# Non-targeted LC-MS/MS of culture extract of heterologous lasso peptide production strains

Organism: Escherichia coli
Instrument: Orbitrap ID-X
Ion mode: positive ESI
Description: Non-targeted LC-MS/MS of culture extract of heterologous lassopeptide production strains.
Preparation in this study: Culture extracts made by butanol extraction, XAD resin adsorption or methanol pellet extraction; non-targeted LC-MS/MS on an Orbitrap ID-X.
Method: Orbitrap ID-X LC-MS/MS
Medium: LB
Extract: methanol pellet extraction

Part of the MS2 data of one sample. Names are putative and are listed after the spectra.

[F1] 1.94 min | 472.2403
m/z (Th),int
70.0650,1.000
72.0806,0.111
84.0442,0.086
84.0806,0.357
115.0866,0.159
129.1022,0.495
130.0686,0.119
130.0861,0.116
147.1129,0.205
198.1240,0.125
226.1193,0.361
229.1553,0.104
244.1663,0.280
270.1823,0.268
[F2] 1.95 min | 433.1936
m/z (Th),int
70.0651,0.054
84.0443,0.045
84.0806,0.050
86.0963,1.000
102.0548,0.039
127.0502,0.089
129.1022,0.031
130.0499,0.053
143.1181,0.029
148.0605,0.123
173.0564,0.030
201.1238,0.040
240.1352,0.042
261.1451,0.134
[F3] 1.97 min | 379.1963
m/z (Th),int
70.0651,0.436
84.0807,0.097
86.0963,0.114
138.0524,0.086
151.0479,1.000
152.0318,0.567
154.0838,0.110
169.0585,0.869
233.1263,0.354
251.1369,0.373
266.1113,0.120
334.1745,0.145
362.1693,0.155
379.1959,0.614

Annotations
F1 (472.2403): Ion C20H34N5O8+, likely [M+H]+ of C20H33N5O8; structure open. Estimated probability 0.96.
Peaks:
  70.0650 C4H8N+
  72.0806 C4H10N+
  84.0442 C4H6NO+
  84.0806 C5H10N+
  115.0866 C5H11N2O+
  129.1022 C6H13N2O+
  130.0861 C6H12NO2+
  147.1129 C6H15N2O2+
  198.1240 C9H16N3O2+
  226.1193 C10H16N3O3+
  229.1553 C11H21N2O3+
  244.1663 C11H22N3O3+
F2 (433.1936): Ion C17H29N4O9+, likely [M+H]+ of C17H28N4O9; structure open. Likely class: Polypeptides. Estimated probability 0.98.
Peaks:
  70.0651 C4H8N+
  84.0443 C4H6NO+
  84.0806 C5H10N+
  86.0963 C5H12N+
  127.0502 C5H7N2O2+
  130.0499 C5H8NO3+
  148.0605 C5H10NO4+
  261.1451 C11H21N2O5+
Ranked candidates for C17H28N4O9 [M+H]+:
  CC(C)CC(NC(=O)C(CC(=O)O)NC(=O)CN)C(=O)NC(CCC(=O)O)C(=O)O (in silico) 0.19
  something else 0.81
F3 (379.1963): Ion C16H28N4NaO5+, likely [M+Na]+ of C16H28N4O5; structure open.
Peaks:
  70.0651 C4H8N+
  84.0807 C5H10N+
  86.0963 C5H12N+
  138.0524 C5H9NNaO2+
  151.0479 C5H8N2NaO2+
  152.0318 C5H7NNaO3+
  154.0838 C6H13NNaO2+
  169.0585 C5H10N2NaO3+
  233.1263 C11H18N2NaO2+
  251.1369 C11H20N2NaO3+
  266.1113 C10H17N3NaO4+
  334.1745 C15H25N3NaO4+ (CH3NO lost)
  362.1693 C16H25N3NaO5+ (NH3 lost)
  379.1959 C16H28N4NaO5+ precursor
